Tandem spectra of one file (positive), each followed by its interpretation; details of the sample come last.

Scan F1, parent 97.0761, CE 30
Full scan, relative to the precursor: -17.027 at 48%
56.050:24[C3H6N+] 69.045:95[C3H5N2+] 80.013:21 82.052:37 97.076:999[precursor]
What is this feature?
Composition C5H9N2+; not identified further. RT 0.5 min.
Structure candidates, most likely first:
- 25% 2-ethyl-1H-imidazole, CCc1ncc[nH]1 as [M+H]+
- 6% 1,3-dimethylimidazolium, Cn1cc[n+](C)c1 as [M]+
- 69% something else

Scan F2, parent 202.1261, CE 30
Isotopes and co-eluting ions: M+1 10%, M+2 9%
58.065:45 61.058:11 65.006:91 67.054:10 72.081:15 73.003:9 79.054:55[C6H7+] 81.070:49[C6H9+] 82.065:54[C5H8N+ from *CCCCC#N] 93.070:183[C7H9+] 95.085:55[C7H11+] 96.081:83[C6H10N+ from *CCCCCC#N] 107.066:10 121.101:71[C9H13+] 138.128:420[C9H16N+ from *CCCCCCCCC#N] 139.075:19 184.133:12 202.126:999[precursor]
Annotation?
Neutral formula C10H19NOS ([M+H]+); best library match 9-methanesulfinylnonanenitrile, SMILES CS(=O)CCCCCCCCC#N. (Organosulfur compounds > Sulfoxides). RT 0.4 min.

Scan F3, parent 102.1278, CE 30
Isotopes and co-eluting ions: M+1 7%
56.050:24 58.065:74[C3H8N+] 72.081:31[C4H10N+] 74.097:192[C4H12N+] 102.128:999[precursor]
What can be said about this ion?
Likely formula C6H15N ([M+H]+, ion C6H16N+). Class: Organonitrogen compounds. RT 0.5 min.
Structure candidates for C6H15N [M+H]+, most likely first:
- 45% Triethylamine, CCN(CC)CC
- 55% something else

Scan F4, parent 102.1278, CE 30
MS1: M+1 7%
56.050:16 58.065:84[C3H8N+] 72.081:36[C4H10N+] 74.060:5 74.096:173[C4H12N+] 102.128:999[precursor]
Best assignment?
Likely formula C6H15N ([M+H]+, ion C6H16N+). Class: Organonitrogen compounds. RT 0.3 min.
Structure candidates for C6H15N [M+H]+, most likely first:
- 45% Triethylamine, CCN(CC)CC
- 55% something else

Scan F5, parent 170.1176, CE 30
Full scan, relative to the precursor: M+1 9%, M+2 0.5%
55.055:288[C4H7+] 57.070:104[C4H9+] 67.054:233[C5H7+] 79.054:253[C6H7+] 81.070:96[C6H9+] 83.086:623[C6H11+] 86.060:129[C4H8NO+] 93.070:170[C7H9+] 97.101:924[C7H13+] 100.112:102[C6H14N+] 107.086:797[C8H11+] 109.101:116[C8H13+] 124.112:394[C8H14N+] 125.096:999[C8H13O+] 135.081:428[C9H11O+] 142.123:410[C8H16NO+] 153.091:232[C9H13O2+] 170.118:867[precursor]
Identity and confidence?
Composition C9H16NO2+; not identified further. RT 0.4 min.

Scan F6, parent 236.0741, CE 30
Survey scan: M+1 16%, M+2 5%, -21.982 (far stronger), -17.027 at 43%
95.049:74[C6H7O+] 141.001:255[C6H5O2S+ from *S(=O)(=O)c1ccccc1] 142.813:67 191.881:74 219.048:999[C12H11O2S+]
Which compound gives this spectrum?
C12H10O2S, seen as [M+NH4]+; assigned to Diphenylsulfone, O=S(=O)(c1ccccc1)c1ccccc1. Class: Benzene and substituted derivatives. RT 0.3 min.
Structure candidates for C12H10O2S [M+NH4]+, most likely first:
- 95% Diphenylsulfone, O=S(=O)(c1ccccc1)c1ccccc1
- 5% something else

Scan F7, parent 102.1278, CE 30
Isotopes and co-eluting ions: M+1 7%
56.050:25 58.065:82[C3H8N+] 72.081:35[C4H10N+] 74.096:194[C4H12N+] 102.128:999[precursor]
Identity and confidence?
Likely formula C6H15N ([M+H]+, ion C6H16N+). Class: Organonitrogen compounds. RT 0.5 min.
Structure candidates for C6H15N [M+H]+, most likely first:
- 45% Triethylamine, CCN(CC)CC
- 55% something else

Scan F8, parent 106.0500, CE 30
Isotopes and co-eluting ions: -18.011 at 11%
60.045:999[C2H6NO+] 64.927:612 88.039:129[C3H6NO2+] 106.050:25[precursor]
Best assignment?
Likely formula C3H7NO3 ([M+H]+, ion C3H8NO3+). Class: Carboxylic acids and derivatives. RT 0.4 min.
Structure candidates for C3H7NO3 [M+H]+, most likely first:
- 41% SERINE, NC(CO)C(=O)O
- 59% something else

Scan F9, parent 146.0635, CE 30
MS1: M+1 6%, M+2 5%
55.055:788[C4H7+] 58.995:66[C2H3S+] 61.011:813[C2H5S+] 65.006:254[CH5OS+] 70.065:72[C4H8N+] 72.045:48[C3H6NO+] 75.026:80[C3H7S+] 81.034:177[C5H5O+] 82.065:575[C5H8N+] 87.026:488[C4H7S+] 98.060:555[C5H8NO+] 100.076:41[C5H10NO+] 101.042:667[C5H9S+] 112.033:49 121.966:46 122.969:64 129.037:179[C6H9OS+] 146.063:999[precursor]
Identity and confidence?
Composition C6H12NOS+; not identified further. Class: Sulfoxides. RT 0.5 min.

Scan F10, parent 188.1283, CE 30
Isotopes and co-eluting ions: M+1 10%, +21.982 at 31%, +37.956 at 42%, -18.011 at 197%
55.055:15 67.054:41[C5H7+] 69.034:14 79.054:61[C6H7+] 81.070:19 83.086:84[C6H11+] 93.070:32 97.101:205[C7H13+] 107.086:223[C8H11+] 109.101:16 124.112:146[C8H14N+] 125.096:328[C8H13O+] 135.080:221[C9H11O+] 142.123:222[C8H16NO+] 152.107:61[C9H14NO+] 153.091:169[C9H13O2+] 170.118:999[C9H16NO2+] 171.102:29
Annotation?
Likely formula C9H17NO3 ([M+H]+, ion C9H18NO3+). Class: Fatty Acyls. RT 0.5 min.
Structure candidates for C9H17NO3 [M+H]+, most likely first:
- 35% 9-amino-9-oxononanoic acid, NC(=O)CCCCCCCC(=O)O
- 7% 8-amino-7-oxononanoic acid, CC(N)C(=O)CCCCCC(=O)O
- 5% 8-amino-2-methyl-8-oxooctanoic acid, CC(CCCCCC(N)=O)C(=O)O
- 53% something else

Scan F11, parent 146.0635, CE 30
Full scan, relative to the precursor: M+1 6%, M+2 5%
52.982:79 55.055:852[C4H7+] 61.011:802[C2H5S+] 65.006:134[CH5OS+] 75.026:130[C3H7S+] 81.034:100[C5H5O+] 82.065:659[C5H8N+] 87.027:495[C4H7S+] 98.060:600[C5H8NO+] 101.042:682[C5H9S+] 129.038:92[C6H9OS+] 146.064:999[precursor]
Best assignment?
Composition C6H12NOS+; not identified further. Class: Sulfoxides. RT 0.5 min.

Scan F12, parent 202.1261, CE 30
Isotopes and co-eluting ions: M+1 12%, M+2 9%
55.055:13 58.065:12 65.006:71 79.054:41[C6H7+] 81.070:42[C6H9+] 82.065:43[C5H8N+ from *CCCCC#N] 84.081:13 93.070:171[C7H9+] 95.086:18[C7H11+] 96.081:52[C6H10N+ from *CCCCCC#N] 121.101:61[C9H13+] 126.022:9 138.128:369[C9H16N+ from *CCCCCCCCC#N] 167.071:19 184.096:11 184.133:13 202.126:999[precursor]
Best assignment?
Neutral formula C10H19NOS ([M+H]+); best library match 9-methanesulfinylnonanenitrile, SMILES CS(=O)CCCCCCCCC#N. Belongs to Organosulfur compounds / Sulfoxides. RT 0.5 min.

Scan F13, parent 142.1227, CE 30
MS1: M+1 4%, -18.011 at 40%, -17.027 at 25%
70.065:999[C4H8N+] 71.918:188 96.081:445[C6H10N+] 113.964:248 125.096:233[C8H13O+] 142.122:201[precursor]
Identity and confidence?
Composition C8H16NO+; not identified further. RT 0.4 min.

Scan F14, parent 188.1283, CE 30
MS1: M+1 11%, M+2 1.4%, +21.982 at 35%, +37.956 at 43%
55.055:31[C4H7+] 67.054:46[C5H7+] 79.054:70[C6H7+] 81.070:17[C6H9+] 83.086:87[C6H11+] 86.060:14 93.070:30[C7H9+] 97.101:194[C7H13+] 107.086:207[C8H11+] 109.101:15[C8H13+] 124.112:160[C8H14N+] 125.096:281[C8H13O+] 135.081:176[C9H11O+] 142.123:217[C8H16NO+] 152.107:47[C9H14NO+] 153.091:162[C9H13O2+] 170.118:999[C9H16NO2+] 171.102:16[C9H15O3+]
Best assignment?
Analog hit: Azelaic acid | O=C(O)CCCCCCCC(=O)O | [M+H]+ | delta -0.9840 | +HN -O. Ion C9H18NO3+, neutral C9H17NO3. The formula is firmer than the structure. RT 0.4 min.

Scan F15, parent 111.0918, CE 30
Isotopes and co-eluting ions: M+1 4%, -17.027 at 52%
55.055:21[C4H7+] 68.050:25[C4H6N+] 69.058:13 70.065:85[C4H8N+] 72.888:11 78.874:14 83.061:18[C4H7N2+] 96.068:18 111.092:999[precursor]
Best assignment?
Composition C6H11N2+; not identified further. RT 0.4 min.

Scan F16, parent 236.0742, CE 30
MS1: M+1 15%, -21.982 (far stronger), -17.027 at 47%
60.078:66 95.049:89[C6H7O+] 141.001:106[C6H5O2S+ from *S(=O)(=O)c1ccccc1] 219.047:999[C12H11O2S+]
Annotation?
C12H10O2S, seen as [M+NH4]+; assigned to Diphenylsulfone, O=S(=O)(c1ccccc1)c1ccccc1. Class: Benzene and substituted derivatives. RT 0.4 min.
Structure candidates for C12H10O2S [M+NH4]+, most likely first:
- 95% Diphenylsulfone, O=S(=O)(c1ccccc1)c1ccccc1
- 5% something else

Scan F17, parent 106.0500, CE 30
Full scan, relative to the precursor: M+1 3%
60.045:999[C2H6NO+] 64.927:713 88.039:150[C3H6NO2+] 106.050:55[precursor]
Annotation?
Likely formula C3H7NO3 ([M+H]+, ion C3H8NO3+). Class: Carboxylic acids and derivatives. RT 0.3 min.
Structure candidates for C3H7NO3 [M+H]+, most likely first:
- 41% SERINE, NC(CO)C(=O)O
- 59% something else

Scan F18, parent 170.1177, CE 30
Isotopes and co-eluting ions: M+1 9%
55.055:340[C4H7+] 57.070:97[C4H9+] 67.054:223[C5H7+] 79.054:253[C6H7+] 81.070:119[C6H9+] 83.086:649[C6H11+] 86.060:112[C4H8NO+] 93.070:155[C7H9+] 97.101:999[C7H13+] 100.112:104[C6H14N+] 107.086:779[C8H11+] 109.101:114[C8H13+] 124.112:438[C8H14N+] 125.096:942[C8H13O+] 135.081:457[C9H11O+] 142.123:469[C8H16NO+] 153.091:244[C9H13O2+] 170.117:829[precursor]
Identity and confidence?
Composition C9H16NO2+; not identified further. RT 0.5 min.

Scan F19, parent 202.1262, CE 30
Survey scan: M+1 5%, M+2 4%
58.065:19 65.006:105 67.054:8 79.054:42[C6H7+] 81.070:52[C6H9+] 82.065:62[C5H8N+ from *CCCCC#N] 93.070:164[C7H9+] 95.086:19[C7H11+] 96.081:70[C6H10N+ from *CCCCCC#N] 97.101:9 121.101:64[C9H13+] 138.128:368[C9H16N+ from *CCCCCCCCC#N] 139.076:10 167.070:11 178.813:9 184.096:8 202.126:999[precursor]
Annotation?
Neutral formula C10H19NOS ([M+H]+); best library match 9-methanesulfinylnonanenitrile, SMILES CS(=O)CCCCCCCCC#N. Compound class: Sulfoxides. RT 0.4 min.

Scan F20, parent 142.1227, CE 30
70.065:999[C4H8N+] 83.086:209[C6H11+] 96.081:291[C6H10N+] 97.101:232[C7H13+] 114.091:206[C6H12NO+] 142.123:315[precursor]
Identity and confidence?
Composition C8H16NO+; not identified further. RT 0.4 min.
Structure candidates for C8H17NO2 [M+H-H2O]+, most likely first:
- 18% Pregabalin, CC(C)CC(CN)CC(=O)O
- 82% something else

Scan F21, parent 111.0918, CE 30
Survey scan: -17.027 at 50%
68.050:30[C4H6N+] 70.065:82[C4H8N+] 96.068:53 111.092:999[precursor]
Annotation?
Composition C6H11N2+; not identified further. RT 0.4 min.

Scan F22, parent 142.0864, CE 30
70.065:956[C4H8N+] 83.086:185[C6H11+] 96.081:163[C6H10N+] 97.101:157 114.092:192[C6H12NO+] 142.087:999[precursor]
Best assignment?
Composition C7H12NO2+; not identified further. RT 0.4 min.

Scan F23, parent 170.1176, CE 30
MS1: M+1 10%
55.055:309[C4H7+] 57.070:101[C4H9+] 67.054:190[C5H7+] 79.054:272[C6H7+] 81.070:115[C6H9+] 83.086:614[C6H11+] 86.060:128[C4H8NO+] 93.070:177[C7H9+] 97.101:999[C7H13+] 100.112:128[C6H14N+] 107.086:842[C8H11+] 109.101:105[C8H13+] 124.112:423[C8H14N+] 125.096:975[C8H13O+] 135.080:457[C9H11O+] 142.123:436[C8H16NO+] 153.091:277[C9H13O2+] 170.118:878[precursor]
Identity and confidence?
Composition C9H16NO2+; not identified further. RT 0.4 min.

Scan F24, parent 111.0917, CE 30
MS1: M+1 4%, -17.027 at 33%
51.047:12 68.050:33[C4H6N+] 70.065:75[C4H8N+] 96.068:28 111.092:999[precursor]
What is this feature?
Composition C6H11N2+; not identified further. RT 0.3 min.

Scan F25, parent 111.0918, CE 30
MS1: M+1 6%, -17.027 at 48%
68.050:31[C4H6N+] 70.065:93[C4H8N+] 83.061:21[C4H7N2+] 96.068:25 102.051:14 111.092:999[precursor]
What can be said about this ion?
Composition C6H11N2+; not identified further. RT 0.5 min.

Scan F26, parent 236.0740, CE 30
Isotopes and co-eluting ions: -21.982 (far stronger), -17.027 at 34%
84.971:72 141.000:137[C6H5O2S+] 151.981:83 169.788:90 219.047:999[C12H11O2S+]
What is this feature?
Composition C12H14NO2S+; not identified further. RT 0.5 min.

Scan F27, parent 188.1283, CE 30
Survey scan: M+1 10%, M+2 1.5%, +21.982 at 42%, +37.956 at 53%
55.055:42[C4H7+] 65.006:14 67.054:51[C5H7+] 69.034:16 79.054:80[C6H7+] 83.086:89[C6H11+] 93.070:39 97.101:180[C7H13+] 107.086:248[C8H11+] 109.101:18 124.112:170[C8H14N+] 125.096:275[C8H13O+] 135.081:185[C9H11O+] 142.123:206[C8H16NO+] 152.107:51[C9H14NO+] 153.091:163[C9H13O2+] 170.118:999[C9H16NO2+] 171.102:19
What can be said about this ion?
Likely formula C9H17NO3 ([M+H]+, ion C9H18NO3+). Class: Fatty Acyls. RT 0.4 min.
Structure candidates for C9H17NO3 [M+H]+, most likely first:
- 35% 9-amino-9-oxononanoic acid, NC(=O)CCCCCCCC(=O)O
- 7% 8-amino-7-oxononanoic acid, CC(N)C(=O)CCCCCC(=O)O
- 5% 8-amino-2-methyl-8-oxooctanoic acid, CC(CCCCCC(N)=O)C(=O)O
- 53% something else

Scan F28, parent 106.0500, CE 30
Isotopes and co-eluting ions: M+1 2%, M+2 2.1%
60.045:999[C2H6NO+] 60.954:26 64.927:552 88.039:156[C3H6NO2+] 92.956:28 106.050:41[precursor]
Which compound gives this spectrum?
Likely formula C3H7NO3 ([M+H]+, ion C3H8NO3+). Class: Carboxylic acids and derivatives. RT 0.5 min.
Structure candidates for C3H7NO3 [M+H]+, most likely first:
- 41% SERINE, NC(CO)C(=O)O
- 59% something else

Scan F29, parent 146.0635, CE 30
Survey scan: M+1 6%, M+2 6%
55.055:973[C4H7+] 61.011:892[C2H5S+] 65.005:179[CH5OS+] 70.065:157[C4H8N+] 82.065:732[C5H8N+] 87.027:610[C4H7S+] 98.060:587[C5H8NO+] 101.042:661[C5H9S+] 109.991:125 146.064:999[precursor]
Annotation?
Composition C6H12NOS+; not identified further. Class: Sulfoxides. RT 0.3 min.

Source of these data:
Sample origin: Arabidopsis thaliana
Instrument: Thermo Q Exactive HF hybrid Orbitrap
Method: HILIC amide, positive mode
Material: plant tissue
Dataset: Arabidopsis Nit1 knockout metabolomics
